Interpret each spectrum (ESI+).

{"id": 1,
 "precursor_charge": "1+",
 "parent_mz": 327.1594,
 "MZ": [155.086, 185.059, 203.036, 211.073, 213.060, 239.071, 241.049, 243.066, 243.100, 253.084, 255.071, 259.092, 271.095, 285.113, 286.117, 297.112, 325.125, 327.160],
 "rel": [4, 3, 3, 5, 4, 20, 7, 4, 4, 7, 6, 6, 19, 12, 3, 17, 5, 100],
 "assignment": ["C12H11+", "C12H9O2+", "", "", "", "C15H11O3+ loss of C5H12O", "C14H9O4+ loss of C6H14", "C14H11O4+ loss of C6H12", "C15H15O3+ loss of C5H8O", "", "", "", "C16H15O4+ loss of C4H8", "C17H17O4+ loss of C3H6", "", "C18H17O4+ loss of C2H6", "", "precursor"]}
-> C20H23O4+; most likely C20H22O4 as [M+H]+. No structure assigned. tR 4.5 min.
Candidates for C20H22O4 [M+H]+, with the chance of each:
  Dentatin, C=CC(C)(C)c1c2c(c(OC)c3ccc(=O)oc13)C=CC(C)(C)O2 (0.29)
  C=CC(C)(C)c1c(OC)c2c(c3ccc(=O)oc13)OC(C)(C)C=C2 (0.17)
  other (0.54)

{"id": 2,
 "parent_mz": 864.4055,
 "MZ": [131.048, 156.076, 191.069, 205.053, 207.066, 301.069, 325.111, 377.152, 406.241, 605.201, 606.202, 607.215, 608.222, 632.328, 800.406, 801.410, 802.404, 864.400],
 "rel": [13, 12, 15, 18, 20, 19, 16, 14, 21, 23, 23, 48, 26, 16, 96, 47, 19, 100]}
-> No confident match or formula. tR 4.0 min.

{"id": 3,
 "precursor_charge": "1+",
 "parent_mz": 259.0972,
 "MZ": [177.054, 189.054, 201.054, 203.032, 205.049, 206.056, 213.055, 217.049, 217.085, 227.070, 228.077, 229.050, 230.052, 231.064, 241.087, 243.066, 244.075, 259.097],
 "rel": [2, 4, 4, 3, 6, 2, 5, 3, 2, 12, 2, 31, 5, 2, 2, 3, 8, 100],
 "assignment": ["", "C11H9O3+ loss of C4H6O", "C12H9O3+ loss of C3H6O", "", "C11H9O4+ loss of C4H6", "", "C13H9O3+ loss of C2H6O", "C12H9O4+ loss of C3H6", "C13H13O3+ loss of C2H2O", "C14H11O3+ loss of CH4O", "", "C13H9O4+ loss of C2H6", "", "", "C15H13O3+ loss of H2O", "C14H11O4+ loss of CH4", "", "precursor"]}
-> The ion is C15H15O4+. Class: Coumarins and derivatives. tR 4.8 min.

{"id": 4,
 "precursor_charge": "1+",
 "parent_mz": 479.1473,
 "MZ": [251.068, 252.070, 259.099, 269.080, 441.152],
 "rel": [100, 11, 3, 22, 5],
 "assignment": ["C14H12NaO3+", "", "", "C16H13O4+", ""]}
-> The ion is C28H24NaO6+. Class: Coumarins and derivatives. tR 3.5 min.

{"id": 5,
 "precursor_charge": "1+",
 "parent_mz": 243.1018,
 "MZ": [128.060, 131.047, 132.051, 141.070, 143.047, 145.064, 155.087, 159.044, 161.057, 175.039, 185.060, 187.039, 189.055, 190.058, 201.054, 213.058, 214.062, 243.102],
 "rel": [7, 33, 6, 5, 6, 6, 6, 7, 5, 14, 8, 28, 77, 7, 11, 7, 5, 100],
 "assignment": ["", "", "", "C11H9+", "", "C10H9O+ loss of C5H6O2", "", "C10H7O2+ loss of C5H8O", "", "C10H7O3+ loss of C5H8", "C12H9O2+ loss of C3H6O", "C11H7O3+ loss of C4H8", "C11H9O3+ loss of C4H6", "", "C12H9O3+ loss of C3H6", "", "", "precursor"]}
-> The ion is C15H15O3+. Class: Coumarins and derivatives. tR 3.2 min.

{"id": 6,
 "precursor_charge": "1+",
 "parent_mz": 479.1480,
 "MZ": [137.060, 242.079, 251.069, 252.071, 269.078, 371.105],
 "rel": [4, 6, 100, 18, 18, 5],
 "assignment": ["", "", "C14H12NaO3+", "", "C14H14NaO4+", ""]}
-> The ion is C28H24NaO6+. Class: Coumarins and derivatives. tR 4.2 min.

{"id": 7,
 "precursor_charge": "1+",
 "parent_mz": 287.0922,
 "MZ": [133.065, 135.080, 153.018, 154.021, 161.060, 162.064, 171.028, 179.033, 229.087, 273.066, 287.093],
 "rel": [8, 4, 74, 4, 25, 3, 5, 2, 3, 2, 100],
 "assignment": ["C9H9O+", "C9H11O+", "C7H5O4+", "", "C10H9O2+", "", "C7H7O5+", "", "", "", "precursor"]}
-> Putatively isosakuranetin (C16H14O5, [M+H]+): COc1ccc(C2CC(=O)c3c(O)cc(O)cc3O2)cc1. Belongs to Flavonoids. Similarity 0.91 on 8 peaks. tR 3.6 min.

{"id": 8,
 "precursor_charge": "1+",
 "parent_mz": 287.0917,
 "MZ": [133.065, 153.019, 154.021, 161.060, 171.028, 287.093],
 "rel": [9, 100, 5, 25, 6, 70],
 "assignment": ["C9H9O+", "C7H5O4+", "", "C10H9O2+", "C7H7O5+", "precursor"]}
-> [M+H]+, C16H14O5, COc1ccc(C2CC(=O)c3c(O)cc(O)cc3O2)cc1, isosakuranetin [level 2]. Belongs to Phenylpropanoids and polyketides / Flavonoids. tR 3.5 min.

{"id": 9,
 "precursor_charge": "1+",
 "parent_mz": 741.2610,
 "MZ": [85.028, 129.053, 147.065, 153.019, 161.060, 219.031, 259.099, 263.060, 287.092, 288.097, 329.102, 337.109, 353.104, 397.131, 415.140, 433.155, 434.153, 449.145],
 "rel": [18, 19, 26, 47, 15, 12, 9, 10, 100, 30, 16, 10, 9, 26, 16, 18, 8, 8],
 "assignment": ["C4H5O2+", "", "C6H11O4+", "", "C10H9O2+", "", "", "C6H15O11+", "C16H15O5+", "", "C18H17O6+", "", "", "", "C22H23O8+", "C15H29O14+", "", "C22H25O10+"]}
-> C34H45O18+; most likely C34H44O18 as [M+H]+. No structure assigned. Class: Flavonoids. tR 3.6 min.

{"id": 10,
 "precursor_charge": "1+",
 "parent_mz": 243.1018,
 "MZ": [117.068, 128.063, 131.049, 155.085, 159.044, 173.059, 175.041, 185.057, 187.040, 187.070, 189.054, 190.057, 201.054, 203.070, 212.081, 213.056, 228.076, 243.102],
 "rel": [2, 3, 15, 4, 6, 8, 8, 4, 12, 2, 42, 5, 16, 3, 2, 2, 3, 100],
 "assignment": ["", "", "C9H7O+", "C12H11+ loss of C3H4O3", "C10H7O2+ loss of C5H8O", "C11H9O2+ loss of C4H6O", "", "", "", "", "C11H9O3+ loss of C4H6", "", "C12H9O3+ loss of C3H6", "C12H11O3+ loss of C3H4", "", "", "", "precursor"]}
-> The ion is C15H15O3+. Class: Coumarins and derivatives. tR 3.8 min.

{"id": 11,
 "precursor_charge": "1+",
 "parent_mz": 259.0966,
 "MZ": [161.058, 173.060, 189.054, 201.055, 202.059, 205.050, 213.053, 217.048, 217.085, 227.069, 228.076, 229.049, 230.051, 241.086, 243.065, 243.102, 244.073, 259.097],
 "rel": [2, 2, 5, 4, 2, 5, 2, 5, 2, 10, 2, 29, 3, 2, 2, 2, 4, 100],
 "assignment": ["", "C11H9O2+ loss of C4H6O2", "C11H9O3+ loss of C4H6O", "C12H9O3+ loss of C3H6O", "", "C11H9O4+ loss of C4H6", "", "", "C13H13O3+ loss of C2H2O", "", "", "C13H9O4+ loss of C2H6", "", "C15H13O3+ loss of H2O", "C14H11O4+ loss of CH4", "", "C14H12O4+•", "precursor"]}
-> C15H15O4+; most likely C15H14O4 as [M+H]+. No structure assigned. Class: Coumarins and derivatives. tR 3.1 min.
Candidates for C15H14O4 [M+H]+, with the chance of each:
  Xanthoxyletin, COc1c2c(cc3oc(=O)ccc13)OC(C)(C)C=C2 (0.24)
  5-Methoxyseselin, COc1cc2c(c3oc(=O)ccc13)C=CC(C)(C)O2 (0.07)
  other (0.69)

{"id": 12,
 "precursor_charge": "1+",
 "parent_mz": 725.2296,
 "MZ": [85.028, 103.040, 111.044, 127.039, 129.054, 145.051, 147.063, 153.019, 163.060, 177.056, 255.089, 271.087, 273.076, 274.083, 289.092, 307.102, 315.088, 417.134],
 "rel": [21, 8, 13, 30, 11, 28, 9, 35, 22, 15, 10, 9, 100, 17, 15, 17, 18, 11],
 "assignment": ["C4H5O2+", "C4H7O3+", "C6H7O2+", "C6H7O3+", "C6H9O3+", "C6H9O4+", "", "C7H5O4+", "C6H11O5+", "", "", "", "C15H13O5+", "C15H14O5+•", "C12H17O8+", "C12H19O9+", "", ""]}
-> [M+H]+ of C33H40O18. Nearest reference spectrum Melitidin, CC1OC(OC2C(Oc3cc(O)c4c(c3)OC(c3ccc(O)cc3)CC4=O)OC(COC(=O)CC(C)(O)CC(=O)O)C(O)C2O)C(O)C(O)C1O; the fit is partial, so an isomer is as likely. Belongs to Phenylpropanoids and polyketides / Flavonoids. tR 3.1 min.

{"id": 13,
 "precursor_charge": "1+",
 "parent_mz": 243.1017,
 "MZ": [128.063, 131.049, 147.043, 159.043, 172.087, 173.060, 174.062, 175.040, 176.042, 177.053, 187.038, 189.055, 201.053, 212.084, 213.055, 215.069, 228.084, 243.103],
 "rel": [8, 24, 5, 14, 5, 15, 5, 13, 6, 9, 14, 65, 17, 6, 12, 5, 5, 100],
 "assignment": ["C10H8+•", "C9H7O+", "", "C10H7O2+ loss of C5H8O", "", "C11H9O2+ loss of C4H6O", "", "", "", "", "C11H7O3+ loss of C4H8", "C11H9O3+ loss of C4H6", "", "", "C13H9O3+ loss of C2H6", "C13H11O3+ loss of C2H4", "", "precursor"]}
-> The ion is C15H15O3+. Class: Coumarins and derivatives. tR 3.2 min.

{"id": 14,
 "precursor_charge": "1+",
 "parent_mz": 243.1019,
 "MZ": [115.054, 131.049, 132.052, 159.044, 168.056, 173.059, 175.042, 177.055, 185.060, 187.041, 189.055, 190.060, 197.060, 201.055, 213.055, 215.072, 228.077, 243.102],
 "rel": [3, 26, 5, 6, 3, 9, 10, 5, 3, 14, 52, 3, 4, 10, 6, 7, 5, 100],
 "assignment": ["C9H7+", "C9H7O+", "", "C10H7O2+ loss of C5H8O", "", "C11H9O2+ loss of C4H6O", "", "C10H9O3+ loss of C5H6", "C12H9O2+ loss of C3H6O", "", "C11H9O3+ loss of C4H6", "", "C13H9O2+ loss of C2H6O", "C12H9O3+ loss of C3H6", "C13H9O3+ loss of C2H6", "", "", "precursor"]}
-> The ion is C15H15O3+. Class: Coumarins and derivatives. tR 3.2 min.

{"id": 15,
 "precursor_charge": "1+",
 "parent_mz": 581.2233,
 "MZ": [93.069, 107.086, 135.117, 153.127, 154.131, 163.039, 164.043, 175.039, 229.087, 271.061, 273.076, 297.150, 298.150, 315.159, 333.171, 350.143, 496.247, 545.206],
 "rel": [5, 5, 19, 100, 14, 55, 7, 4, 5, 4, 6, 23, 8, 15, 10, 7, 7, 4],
 "assignment": ["C7H9+", "C8H11+", "C10H15+", "C10H17O+", "", "C9H7O3+", "", "C10H7O3+", "", "C15H11O5+", "C15H13O5+", "C19H21O3+", "", "C19H23O4+", "C19H25O5+", "", "", ""]}
-> C28H37O13+; most likely C28H36O13 as [M+H]+. No structure assigned. Class: Fatty Acyls. tR 4.0 min.

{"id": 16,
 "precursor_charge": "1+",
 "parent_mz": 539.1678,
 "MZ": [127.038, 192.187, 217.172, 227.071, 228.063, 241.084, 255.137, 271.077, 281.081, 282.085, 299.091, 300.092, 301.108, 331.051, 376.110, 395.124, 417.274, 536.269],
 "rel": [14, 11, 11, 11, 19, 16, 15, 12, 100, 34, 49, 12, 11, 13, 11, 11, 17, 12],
 "assignment": ["", "", "", "", "C10H12O6+•", "C13H14NaO3+", "C17H19O2+", "", "C17H13O4+", "", "C17H15O5+", "", "C17H17O5+", "", "", "C24H20NaO4+", "", ""]}
-> The ion is C30H28NaO8+. tR 4.2 min.

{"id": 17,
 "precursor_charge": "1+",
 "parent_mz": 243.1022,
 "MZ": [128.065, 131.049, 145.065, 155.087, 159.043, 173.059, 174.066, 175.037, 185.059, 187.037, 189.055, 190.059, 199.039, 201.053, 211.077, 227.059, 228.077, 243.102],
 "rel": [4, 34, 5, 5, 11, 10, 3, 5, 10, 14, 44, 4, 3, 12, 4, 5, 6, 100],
 "assignment": ["", "C9H7O+", "C10H9O+ loss of C5H6O2", "", "C10H7O2+ loss of C5H8O", "C11H9O2+ loss of C4H6O", "", "", "C12H9O2+ loss of C3H6O", "", "C11H9O3+ loss of C4H6", "", "C12H7O3+ loss of C3H8", "", "", "", "C14H12O3+•", "precursor"]}
-> The ion is C15H15O3+. Class: Coumarins and derivatives. tR 4.3 min.

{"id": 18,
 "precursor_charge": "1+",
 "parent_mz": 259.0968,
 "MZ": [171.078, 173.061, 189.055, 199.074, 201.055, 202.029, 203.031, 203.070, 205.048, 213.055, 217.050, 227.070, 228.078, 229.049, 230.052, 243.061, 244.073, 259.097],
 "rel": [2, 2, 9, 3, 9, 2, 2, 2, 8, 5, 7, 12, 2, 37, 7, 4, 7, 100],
 "assignment": ["", "", "C11H9O3+ loss of C4H6O", "", "C12H9O3+ loss of C3H6O", "", "", "C12H11O3+ loss of C3H4O", "", "C13H9O3+ loss of C2H6O", "C12H9O4+ loss of C3H6", "C14H11O3+ loss of CH4O", "", "C13H9O4+ loss of C2H6", "", "", "C14H12O4+•", "precursor"]}
-> The ion is C15H15O4+. Class: Coumarins and derivatives. tR 4.8 min.

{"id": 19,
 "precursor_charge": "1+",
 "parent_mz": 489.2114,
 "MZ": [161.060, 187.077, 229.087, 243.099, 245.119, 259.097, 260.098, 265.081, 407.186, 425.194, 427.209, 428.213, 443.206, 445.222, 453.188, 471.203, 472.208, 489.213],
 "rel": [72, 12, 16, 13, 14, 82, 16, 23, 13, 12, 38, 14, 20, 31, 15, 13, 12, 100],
 "assignment": ["C10H9O2+", "", "C14H13O3+", "", "", "C15H15O4+", "", "", "C25H27O5+ loss of CH6O4", "", "", "", "C25H31O7+ loss of CH2O2", "C25H33O7+ loss of CO2", "", "C26H31O8+ loss of H2O", "C26H32O8+•", "precursor"]}
-> The ion is C26H33O9+. tR 4.3 min.
Candidates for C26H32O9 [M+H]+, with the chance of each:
  isolimonoic acid, CC1(C)OCC2(C(O)CC(=O)O)C1CC(=O)C1(C)C2CCC2(C)C(c3ccoc3)OC(=O)C3OC321 (0.14)
  Limonoate A-ring-lactone, CC1(C)OC2CC(=O)OCC23C1CC(=O)C1(C)C3CCC(C)(C(O)c2ccoc2)C12OC2C(=O)O (0.07)
  CC1(C)OC(=O)CC(O)C2(C)C1CC(=O)C1(C)C2C(O)CC2(C)C(c3ccoc3)OC(=O)C3OC321 (0.07)
  Ichangin, CC(C)(O)C1CC(=O)C2(C)C(CCC3(C)C(c4ccoc4)OC(=O)C4OC432)C12COC(=O)CC2O (0.06)
  other (0.66)

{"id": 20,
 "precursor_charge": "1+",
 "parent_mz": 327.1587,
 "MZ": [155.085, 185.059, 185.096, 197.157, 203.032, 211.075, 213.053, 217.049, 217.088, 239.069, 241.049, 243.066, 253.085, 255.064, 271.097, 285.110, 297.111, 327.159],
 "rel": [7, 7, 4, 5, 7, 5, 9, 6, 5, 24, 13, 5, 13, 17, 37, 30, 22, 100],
 "assignment": ["C12H11+", "C12H9O2+", "C13H13O+", "", "", "C14H11O2+", "", "C12H9O4+", "", "C15H11O3+ loss of C5H12O", "C14H9O4+ loss of C6H14", "C14H11O4+ loss of C6H12", "C16H13O3+ loss of C4H10O", "C15H11O4+ loss of C5H12", "C16H15O4+ loss of C4H8", "", "C18H17O4+ loss of C2H6", "precursor"]}
-> C20H23O4+; most likely C20H22O4 as [M+H]+. No structure assigned. tR 3.1 min.
Candidates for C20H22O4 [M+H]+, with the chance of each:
  Dentatin, C=CC(C)(C)c1c2c(c(OC)c3ccc(=O)oc13)C=CC(C)(C)O2 (0.29)
  C=CC(C)(C)c1c(OC)c2c(c3ccc(=O)oc13)OC(C)(C)C=C2 (0.17)
  other (0.54)

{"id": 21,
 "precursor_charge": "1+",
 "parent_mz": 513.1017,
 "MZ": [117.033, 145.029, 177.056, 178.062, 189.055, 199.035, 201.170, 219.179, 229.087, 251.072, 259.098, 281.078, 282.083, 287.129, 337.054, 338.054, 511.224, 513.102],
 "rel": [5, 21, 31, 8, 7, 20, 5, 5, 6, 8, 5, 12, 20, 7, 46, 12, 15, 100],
 "assignment": ["C8H5O+", "C9H5O2+", "", "", "C11H9O3+", "", "", "", "C14H13O3+", "", "C15H15O4+", "C15H14NaO4+", "", "C17H19O4+", "", "", "", "precursor"]}
-> C23H22NaO12+; most likely C23H22O12 as [M+Na]+. No structure assigned. tR 3.2 min.

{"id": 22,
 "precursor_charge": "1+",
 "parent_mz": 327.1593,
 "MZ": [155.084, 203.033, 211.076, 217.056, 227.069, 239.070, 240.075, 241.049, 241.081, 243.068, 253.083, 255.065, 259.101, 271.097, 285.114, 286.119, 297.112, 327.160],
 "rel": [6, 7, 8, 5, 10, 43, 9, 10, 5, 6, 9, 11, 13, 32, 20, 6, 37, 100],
 "assignment": ["", "C11H7O4+", "C14H11O2+", "", "C14H11O3+", "C15H11O3+ loss of C5H12O", "", "C14H9O4+ loss of C6H14", "", "", "", "C15H11O4+ loss of C5H12", "", "C16H15O4+ loss of C4H8", "", "", "C18H17O4+ loss of C2H6", "precursor"]}
-> C20H23O4+; most likely C20H22O4 as [M+H]+. No structure assigned. tR 3.2 min.
Candidates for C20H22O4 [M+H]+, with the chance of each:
  Dentatin, C=CC(C)(C)c1c2c(c(OC)c3ccc(=O)oc13)C=CC(C)(C)O2 (0.29)
  C=CC(C)(C)c1c(OC)c2c(c3ccc(=O)oc13)OC(C)(C)C=C2 (0.17)
  other (0.54)

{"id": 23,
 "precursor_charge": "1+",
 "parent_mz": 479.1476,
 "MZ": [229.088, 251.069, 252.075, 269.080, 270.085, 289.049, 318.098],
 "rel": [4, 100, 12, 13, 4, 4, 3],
 "assignment": ["", "C14H12NaO3+", "", "C16H13O4+", "", "", ""]}
-> The ion is C28H24NaO6+. Class: Coumarins and derivatives. tR 3.6 min.

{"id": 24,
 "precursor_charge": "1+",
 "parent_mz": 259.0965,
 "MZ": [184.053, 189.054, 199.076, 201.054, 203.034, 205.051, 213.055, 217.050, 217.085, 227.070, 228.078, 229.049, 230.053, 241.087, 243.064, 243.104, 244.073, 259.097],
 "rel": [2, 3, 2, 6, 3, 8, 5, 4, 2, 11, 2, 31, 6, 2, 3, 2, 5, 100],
 "assignment": ["", "C11H9O3+ loss of C4H6O", "C13H11O2+ loss of C2H4O2", "C12H9O3+ loss of C3H6O", "C11H7O4+ loss of C4H8", "", "C13H9O3+ loss of C2H6O", "C12H9O4+ loss of C3H6", "", "C14H11O3+ loss of CH4O", "", "C13H9O4+ loss of C2H6", "", "", "", "", "C14H12O4+•", "precursor"]}
-> The ion is C15H15O4+. Class: Coumarins and derivatives. tR 3.2 min.

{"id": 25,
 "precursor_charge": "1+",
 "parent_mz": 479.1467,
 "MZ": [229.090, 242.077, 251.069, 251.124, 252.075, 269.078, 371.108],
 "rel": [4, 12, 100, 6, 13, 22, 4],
 "assignment": ["", "C11H14O6+•", "C14H12NaO3+", "", "", "C14H14NaO4+", ""]}
-> The ion is C28H24NaO6+. Class: Coumarins and derivatives. tR 4.2 min.

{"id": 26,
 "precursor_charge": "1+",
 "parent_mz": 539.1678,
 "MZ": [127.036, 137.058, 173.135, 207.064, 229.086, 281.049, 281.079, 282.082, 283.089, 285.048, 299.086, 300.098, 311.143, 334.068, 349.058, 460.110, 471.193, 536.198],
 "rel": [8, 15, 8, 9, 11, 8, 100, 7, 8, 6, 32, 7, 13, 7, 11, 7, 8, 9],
 "assignment": ["C4H8NaO3+", "C6H10NaO2+", "", "C9H12NaO4+", "C14H13O3+", "", "C15H14NaO4+", "", "", "", "", "", "C23H19O+", "", "", "", "", ""]}
-> The ion is C30H28NaO8+. tR 4.0 min.

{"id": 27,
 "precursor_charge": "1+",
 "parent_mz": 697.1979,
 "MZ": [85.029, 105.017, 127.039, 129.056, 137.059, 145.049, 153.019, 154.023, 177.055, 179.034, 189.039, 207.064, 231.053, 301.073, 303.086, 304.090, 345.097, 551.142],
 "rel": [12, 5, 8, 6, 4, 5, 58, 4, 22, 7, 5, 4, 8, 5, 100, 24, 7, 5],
 "assignment": ["C4H5O2+", "", "C6H7O3+", "C6H9O3+", "C8H9O2+", "C6H9O4+", "C7H5O4+", "", "C10H9O3+", "C9H7O4+", "", "", "", "", "C16H15O6+", "", "C18H17O7+", "C25H27O14+"]}
-> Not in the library, but it fragments like a known compound (COc1cc(C2CC(=O)c3c(O)cc(OC4OC(COC(=O)CC(C)(O)CC(=O)O)C(O)C(O)C4OC4OC(C)C(O)C(O)C4O)cc3O2)ccc1O) offset by -58.0419 = -C3H6O. Formula C31H36O18, [M+H]+. Treat the relationship as a lead only. tR 3.2 min.

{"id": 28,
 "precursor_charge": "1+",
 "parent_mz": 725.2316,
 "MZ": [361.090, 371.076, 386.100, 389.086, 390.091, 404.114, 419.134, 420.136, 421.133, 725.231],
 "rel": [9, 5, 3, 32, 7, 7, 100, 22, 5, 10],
 "assignment": ["C18H17O8+", "C19H15O8+", "", "C19H17O9+", "", "", "C21H23O9+", "", "C17H25O12+", "precursor"]}
-> C33H41O18+; most likely C33H40O18 as [M+H]+. No structure assigned. Class: Flavonoids. tR 4.0 min.
Candidates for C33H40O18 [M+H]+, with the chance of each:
  Natsudaidain 3-(4-O-3-hydroxy-3-methylglutaroylglucoside), COc1ccc(-c2oc3c(OC)c(OC)c(OC)c(OC)c3c(=O)c2OC2OC(CO)C(OC(=O)CC(C)(O)CC(=O)O)C(O)C2O)cc1OC (0.43)
  COc1ccc(-c2oc3c(OC)c(OC)c(OC)c(OC)c3c(=O)c2OC2OC(COC(=O)CC(C)(O)CC(=O)O)C(O)C(O)C2O)cc1OC (0.36)
  other (0.21)

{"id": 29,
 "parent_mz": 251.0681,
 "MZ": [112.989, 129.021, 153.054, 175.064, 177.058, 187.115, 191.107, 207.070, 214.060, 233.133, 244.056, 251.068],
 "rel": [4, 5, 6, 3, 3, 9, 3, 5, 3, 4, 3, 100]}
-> Unassigned. tR 3.8 min.

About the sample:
Sample origin: Citrus sinensis
Instrument: maXis 4G
Preparation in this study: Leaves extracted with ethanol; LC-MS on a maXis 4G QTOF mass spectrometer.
Material: leaf
Method: maXis 4G LC-MS
Extract: ethanol
Project: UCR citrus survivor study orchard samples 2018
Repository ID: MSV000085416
